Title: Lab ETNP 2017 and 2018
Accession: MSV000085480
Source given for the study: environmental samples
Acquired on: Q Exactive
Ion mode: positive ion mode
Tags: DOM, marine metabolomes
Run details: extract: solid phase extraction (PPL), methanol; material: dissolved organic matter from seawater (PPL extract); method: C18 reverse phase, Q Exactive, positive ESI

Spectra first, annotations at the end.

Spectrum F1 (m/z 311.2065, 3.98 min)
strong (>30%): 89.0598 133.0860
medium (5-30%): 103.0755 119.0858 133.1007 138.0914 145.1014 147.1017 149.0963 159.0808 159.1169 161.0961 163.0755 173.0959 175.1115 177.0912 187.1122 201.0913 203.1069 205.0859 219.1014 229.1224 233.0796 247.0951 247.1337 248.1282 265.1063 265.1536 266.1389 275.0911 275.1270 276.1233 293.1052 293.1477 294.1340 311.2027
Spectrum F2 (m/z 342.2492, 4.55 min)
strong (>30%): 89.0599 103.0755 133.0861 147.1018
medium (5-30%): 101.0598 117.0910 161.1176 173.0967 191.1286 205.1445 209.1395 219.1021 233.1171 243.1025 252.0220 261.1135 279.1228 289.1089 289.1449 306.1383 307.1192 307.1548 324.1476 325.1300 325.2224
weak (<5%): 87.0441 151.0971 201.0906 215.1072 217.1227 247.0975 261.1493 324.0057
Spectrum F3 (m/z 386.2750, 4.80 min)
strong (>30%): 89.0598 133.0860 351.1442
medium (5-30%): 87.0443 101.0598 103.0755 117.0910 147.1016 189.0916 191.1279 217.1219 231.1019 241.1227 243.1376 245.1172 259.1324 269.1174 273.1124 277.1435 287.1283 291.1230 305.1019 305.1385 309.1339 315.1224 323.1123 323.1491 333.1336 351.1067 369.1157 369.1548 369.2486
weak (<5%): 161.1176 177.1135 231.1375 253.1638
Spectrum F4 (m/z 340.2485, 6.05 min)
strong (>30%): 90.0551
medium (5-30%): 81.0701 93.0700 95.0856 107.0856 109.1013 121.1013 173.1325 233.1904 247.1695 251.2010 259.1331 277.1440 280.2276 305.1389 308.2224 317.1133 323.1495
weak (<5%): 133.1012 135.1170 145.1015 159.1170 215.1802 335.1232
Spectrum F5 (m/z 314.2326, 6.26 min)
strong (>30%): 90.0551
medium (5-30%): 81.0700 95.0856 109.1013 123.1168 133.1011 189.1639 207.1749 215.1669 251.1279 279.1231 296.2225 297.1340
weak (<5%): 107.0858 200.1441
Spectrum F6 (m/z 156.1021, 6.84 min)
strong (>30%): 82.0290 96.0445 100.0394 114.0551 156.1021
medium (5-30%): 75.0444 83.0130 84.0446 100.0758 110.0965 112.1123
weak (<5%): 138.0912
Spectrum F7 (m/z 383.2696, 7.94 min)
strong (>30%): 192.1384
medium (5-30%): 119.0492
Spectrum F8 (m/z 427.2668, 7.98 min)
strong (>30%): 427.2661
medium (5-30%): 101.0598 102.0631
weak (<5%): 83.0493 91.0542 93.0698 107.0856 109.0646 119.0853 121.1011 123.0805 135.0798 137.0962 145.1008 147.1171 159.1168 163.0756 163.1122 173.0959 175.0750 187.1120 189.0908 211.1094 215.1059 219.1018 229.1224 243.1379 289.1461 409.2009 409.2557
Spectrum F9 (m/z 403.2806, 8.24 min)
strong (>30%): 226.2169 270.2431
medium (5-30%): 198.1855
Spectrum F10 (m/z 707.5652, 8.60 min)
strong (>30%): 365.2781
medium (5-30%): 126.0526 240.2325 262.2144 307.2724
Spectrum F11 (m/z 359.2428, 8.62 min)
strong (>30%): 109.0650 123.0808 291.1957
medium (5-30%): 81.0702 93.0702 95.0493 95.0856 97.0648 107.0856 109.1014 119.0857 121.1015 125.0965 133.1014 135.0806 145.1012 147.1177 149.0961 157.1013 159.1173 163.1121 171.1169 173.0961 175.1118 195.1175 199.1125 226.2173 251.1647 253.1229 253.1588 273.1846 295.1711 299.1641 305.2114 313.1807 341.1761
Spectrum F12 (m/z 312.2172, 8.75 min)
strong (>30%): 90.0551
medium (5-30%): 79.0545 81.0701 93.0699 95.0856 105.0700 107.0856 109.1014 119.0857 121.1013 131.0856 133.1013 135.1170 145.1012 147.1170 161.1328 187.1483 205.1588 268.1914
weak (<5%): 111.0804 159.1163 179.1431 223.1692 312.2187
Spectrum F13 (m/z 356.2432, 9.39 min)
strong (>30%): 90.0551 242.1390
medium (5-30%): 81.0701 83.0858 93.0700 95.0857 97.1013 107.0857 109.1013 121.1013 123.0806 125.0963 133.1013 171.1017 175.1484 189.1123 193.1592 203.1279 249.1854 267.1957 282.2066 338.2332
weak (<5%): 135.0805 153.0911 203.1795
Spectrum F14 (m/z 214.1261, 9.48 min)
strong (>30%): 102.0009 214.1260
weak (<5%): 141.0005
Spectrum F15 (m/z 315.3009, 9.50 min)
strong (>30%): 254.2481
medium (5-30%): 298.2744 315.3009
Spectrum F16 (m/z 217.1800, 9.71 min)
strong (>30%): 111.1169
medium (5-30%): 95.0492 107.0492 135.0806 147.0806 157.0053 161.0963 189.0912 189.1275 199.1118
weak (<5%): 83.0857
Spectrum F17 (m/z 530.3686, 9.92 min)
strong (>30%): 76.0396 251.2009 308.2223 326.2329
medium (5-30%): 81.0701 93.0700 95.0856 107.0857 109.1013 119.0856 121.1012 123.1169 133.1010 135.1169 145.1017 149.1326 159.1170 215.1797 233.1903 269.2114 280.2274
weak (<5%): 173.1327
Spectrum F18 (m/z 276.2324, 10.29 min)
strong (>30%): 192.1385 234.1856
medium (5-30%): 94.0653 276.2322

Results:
F1 (311.2065): Ion C14H31O7+, likely [M+H]+ of C14H30O7; structure open.
Fragment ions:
  m/z 163.0755 C10H11O2+
  m/z 161.0961 C11H13O+
  m/z 159.1169 C12H15+
  m/z 159.0808 C11H11O+
  m/z 149.0963 C10H13O+
  m/z 147.1017 C7H15O3+
  m/z 145.1014 C11H13+
  m/z 133.1007 C10H13+
  m/z 133.0860 C6H13O3+
  m/z 119.0858 C9H11+
  m/z 103.0755 C5H11O2+
  m/z 89.0598 C4H9O2+
Structure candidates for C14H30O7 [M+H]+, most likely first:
  CCC(CO)(CO)COCCOCCOCCOCCO: 0.22
  not listed: 0.78
F2 (342.2492): Ion C15H36NO7+, likely [M+NH4]+ of C15H32O7; structure open. Class: Organooxygen compounds. (p = 0.92).
Fragment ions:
  m/z 325.2224 C15H33O7+
  m/z 209.1395 C9H21O5+
  m/z 173.0967 C12H13O+
  m/z 161.1176 C8H17O3+
  m/z 151.0971 C6H15O4+
  m/z 147.1018 C7H15O3+
  m/z 133.0861 C6H13O3+
  m/z 117.0910 C6H13O2+
  m/z 103.0755 C5H11O2+
  m/z 101.0598 C5H9O2+
  m/z 89.0599 C4H9O2+
  m/z 87.0441 C4H7O2+
F3 (386.2750): Ion C17H40NO8+, likely [M+NH4]+ of C17H36O8; structure open. Class: Organooxygen compounds. (p = 0.98).
Fragment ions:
  m/z 369.2486 C17H37O8+
  m/z 191.1279 C9H19O4+
  m/z 189.0916 C12H13O2+
  m/z 161.1176 C8H17O3+
  m/z 147.1016 C7H15O3+
  m/z 133.0860 C6H13O3+
  m/z 117.0910 C6H13O2+
  m/z 103.0755 C5H11O2+
  m/z 101.0598 C5H9O2+
  m/z 89.0598 C4H9O2+
  m/z 87.0443 C4H7O2+
F4 (340.2485): The ion is C19H34NO4+. (p = 1.00).
Fragment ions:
  m/z 308.2224 C18H30NO3+
  m/z 280.2276 C17H30NO2+
  m/z 251.2010 C16H27O2+
  m/z 247.1695 C16H23O2+
  m/z 233.1904 C16H25O+
  m/z 215.1802 C16H23+
  m/z 173.1325 C13H17+
  m/z 159.1170 C12H15+
  m/z 145.1015 C11H13+
  m/z 135.1170 C10H15+
  m/z 133.1012 C10H13+
  m/z 121.1013 C9H13+
  m/z 109.1013 C8H13+
  m/z 107.0856 C8H11+
  m/z 95.0856 C7H11+
  m/z 93.0700 C7H9+
  m/z 90.0551 C3H8NO2+
  m/z 81.0701 C6H9+
F5 (314.2326): The ion is C17H32NO4+. Class: Carboxylic acids and derivatives. (p = 1.00).
Fragment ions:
  m/z 296.2225 C17H30NO3+
  m/z 207.1749 C14H23O+
  m/z 200.1441 C14H18N+
  m/z 189.1639 C14H21+
  m/z 133.1011 C10H13+
  m/z 123.1168 C9H15+
  m/z 109.1013 C8H13+
  m/z 107.0858 C8H11+
  m/z 95.0856 C7H11+
  m/z 90.0551 C3H8NO2+
  m/z 81.0700 C6H9+
F6 (156.1021): Ion C8H14NO2+, likely [M+H]+ of C8H13NO2; structure open. (p = 0.89).
Fragment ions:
  m/z 156.1021 C8H14NO2+ precursor
  m/z 138.0912 C8H12NO+
  m/z 114.0551 C5H8NO2+
  m/z 112.1123 C7H14N+
  m/z 110.0965 C7H12N+
  m/z 100.0758 C5H10NO+
  m/z 100.0394 C4H6NO2+
  m/z 96.0445 C5H6NO+
  m/z 84.0446 C4H6NO+
  m/z 83.0130 C4H3O2+
  m/z 82.0290 C4H4NO+
  m/z 75.0444 C3H7O2+
F7 (383.2696): The ion is C24H35N2O2+. Class: Benzene and substituted derivatives. (p = 0.99).
Fragment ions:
  m/z 192.1384 C12H18NO+
  m/z 119.0492 C8H7O+
F8 (427.2668): Ion C21H40NaO7+, likely [M+Na]+ of C21H40O7; structure open. Class: Fatty Acyls. This ion alone may not settle the call.
Fragment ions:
  m/z 427.2661 C21H40NaO7+ precursor
  m/z 409.2557 C21H38NaO6+
  m/z 229.1224 C15H17O2+
  m/z 219.1018 C13H15O3+
  m/z 189.0908 C12H13O2+
  m/z 187.1120 C13H15O+
  m/z 175.0750 C11H11O2+
  m/z 173.0959 C12H13O+
  m/z 163.1122 C11H15O+
  m/z 163.0756 C10H11O2+
  m/z 159.1168 C12H15+
  m/z 147.1171 C11H15+
  m/z 145.1008 C11H13+
  m/z 137.0962 C9H13O+
  m/z 135.0798 C9H11O+
  m/z 123.0805 C8H11O+
  m/z 121.1011 C9H13+
  m/z 119.0853 C9H11+
  m/z 109.0646 C7H9O+
  m/z 107.0856 C8H11+
  m/z 101.0598 C5H9O2+
  m/z 93.0698 C7H9+
  m/z 91.0542 C7H7+
  m/z 83.0493 C5H7O+
F9 (403.2806): Ion C20H39N2O6+, likely [M+H]+ of C20H38N2O6; structure open. (p = 0.87).
Fragment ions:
  m/z 270.2431 C16H32NO2+
  m/z 226.2169 C14H28NO+
  m/z 198.1855 C12H24NO+
Structure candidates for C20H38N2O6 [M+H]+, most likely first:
  CCCCCCCCCCCC(=O)N(CCO)CCN(CC(=O)O)CC(=O)O: 0.28
  CCCCCCCCCCCC(=O)NCCN(CCOCC(=O)O)CC(=O)O: 0.08
  not listed: 0.64
F10 (707.5652): The ion is C38H76N4NaO6+. Class: Carboxylic acids and derivatives.
Fragment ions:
  m/z 365.2781 C19H38N2NaO3+
  m/z 307.2724 C17H36N2NaO+
  m/z 262.2144 C15H29NNaO+
  m/z 240.2325 C15H30NO+
  m/z 126.0526 C4H9NNaO2+
F11 (359.2428): Ion C19H35O6+, likely [M+H]+ of C19H34O6; structure open.
Fragment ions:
  m/z 305.2114 C19H29O3+
  m/z 291.1957 C18H27O3+
  m/z 273.1846 C18H25O2+
  m/z 195.1175 C15H15+
  m/z 175.1118 C12H15O+
  m/z 173.0961 C12H13O+
  m/z 171.1169 C13H15+
  m/z 163.1121 C11H15O+
  m/z 159.1173 C12H15+
  m/z 157.1013 C12H13+
  m/z 149.0961 C10H13O+
  m/z 147.1177 C11H15+
  m/z 145.1012 C11H13+
  m/z 135.0806 C9H11O+
  m/z 133.1014 C10H13+
  m/z 125.0965 C8H13O+
  m/z 123.0808 C8H11O+
  m/z 121.1015 C9H13+
  m/z 119.0857 C9H11+
  m/z 109.1014 C8H13+
  m/z 109.0650 C7H9O+
  m/z 107.0856 C8H11+
  m/z 97.0648 C6H9O+
  m/z 95.0856 C7H11+
  m/z 95.0493 C6H7O+
  m/z 93.0702 C7H9+
  m/z 81.0702 C6H9+
F12 (312.2172): The ion is C17H30NO4+.
Fragment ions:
  m/z 312.2187 C17H30NO4+ precursor
  m/z 268.1914 C15H26NO3+
  m/z 223.1692 C14H23O2+
  m/z 205.1588 C14H21O+
  m/z 187.1483 C14H19+
  m/z 179.1431 C12H19O+
  m/z 161.1328 C12H17+
  m/z 159.1163 C12H15+
  m/z 147.1170 C11H15+
  m/z 145.1012 C11H13+
  m/z 135.1170 C10H15+
  m/z 133.1013 C10H13+
  m/z 131.0856 C10H11+
  m/z 121.1013 C9H13+
  m/z 119.0857 C9H11+
  m/z 111.0804 C7H11O+
  m/z 109.1014 C8H13+
  m/z 107.0856 C8H11+
  m/z 105.0700 C8H9+
  m/z 95.0856 C7H11+
  m/z 93.0699 C7H9+
  m/z 90.0551 C3H8NO2+
  m/z 81.0701 C6H9+
  m/z 79.0545 C6H7+
F13 (356.2432): Ion C19H34NO5+, likely [M+H]+ of C19H33NO5; structure open. Class: Carboxylic acids and derivatives.
Fragment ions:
  m/z 338.2332 C19H32NO4+
  m/z 282.2066 C16H28NO3+
  m/z 267.1957 C16H27O3+
  m/z 249.1854 C16H25O2+
  m/z 242.1390 C12H20NO4+
  m/z 203.1795 C15H23+
  m/z 203.1279 C10H19O4+
  m/z 193.1592 C13H21O+
  m/z 189.1123 C9H17O4+
  m/z 175.1484 C13H19+
  m/z 171.1017 C9H15O3+
  m/z 153.0911 C9H13O2+
  m/z 135.0805 C9H11O+
  m/z 133.1013 C10H13+
  m/z 125.0963 C8H13O+
  m/z 123.0806 C8H11O+
  m/z 121.1013 C9H13+
  m/z 109.1013 C8H13+
  m/z 107.0857 C8H11+
  m/z 97.1013 C7H13+
  m/z 95.0857 C7H11+
  m/z 93.0700 C7H9+
  m/z 90.0551 C3H8NO2+
  m/z 83.0858 C6H11+
  m/z 81.0701 C6H9+
F14 (214.1261): Best structure, with high confidence: Octhilinone, CCCCCCCCn1sccc1=O (C11H19NOS, [M+H]+). (p = 0.94).
Fragment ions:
  m/z 214.1260 C11H20NOS+ precursor
  m/z 102.0009 C3H4NOS+
Structure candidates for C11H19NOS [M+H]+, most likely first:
  Octhilinone, CCCCCCCCn1sccc1=O: 0.94
  not listed: 0.06
F15 (315.3009): Ion C18H39N2O2+, likely [M+H]+ of C18H38N2O2; structure open. (p = 0.99).
Fragment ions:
  m/z 315.3009 C18H39N2O2+ precursor
  m/z 298.2744 C18H36NO2+
  m/z 254.2481 C16H32NO+
Structure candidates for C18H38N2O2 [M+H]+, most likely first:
  N-[2-(2-hydroxyethylamino)ethyl]tetradecanamide, CCCCCCCCCCCCCC(=O)NCCNCCO: 0.18
  not listed: 0.82
F16 (217.1800): Ion C12H25O3+, likely [M+H]+ of C12H24O3; structure open. (p = 0.96).
Fragment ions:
  m/z 111.1169 C8H15+
  m/z 95.0492 C6H7O+
  m/z 83.0857 C6H11+
F17 (530.3686): Ion C28H52NO8+, likely [M+H]+ of C28H51NO8; structure open. Class: Carboxylic acids and derivatives. (p = 0.97).
Fragment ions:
  m/z 326.2329 C18H32NO4+
  m/z 308.2223 C18H30NO3+
  m/z 280.2274 C17H30NO2+
  m/z 269.2114 C16H29O3+
  m/z 251.2009 C16H27O2+
  m/z 233.1903 C16H25O+
  m/z 215.1797 C16H23+
  m/z 173.1327 C13H17+
  m/z 159.1170 C12H15+
  m/z 149.1326 C11H17+
  m/z 145.1017 C11H13+
  m/z 135.1169 C10H15+
  m/z 133.1010 C10H13+
  m/z 123.1169 C9H15+
  m/z 121.1012 C9H13+
  m/z 119.0856 C9H11+
  m/z 109.1013 C8H13+
  m/z 107.0857 C8H11+
  m/z 95.0856 C7H11+
  m/z 93.0700 C7H9+
  m/z 81.0701 C6H9+
  m/z 76.0396 C2H6NO2+
F18 (276.2324): Ion C18H30NO+, likely [M+H]+ of C18H29NO; structure open. (p = 0.99).
Fragment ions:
  m/z 276.2322 C18H30NO+ precursor
  m/z 234.1856 C15H24NO+
  m/z 192.1385 C12H18NO+
  m/z 94.0653 C6H8N+
Structure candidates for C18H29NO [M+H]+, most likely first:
  N-[2,6-di(propan-2-yl)phenyl]hexanamide, CCCCCC(=O)Nc1c(C(C)C)cccc1C(C)C: 0.43
  N-(4-propan-2-ylphenyl)nonanamide, CCCCCCCCC(=O)Nc1ccc(C(C)C)cc1: 0.07
  not listed: 0.50
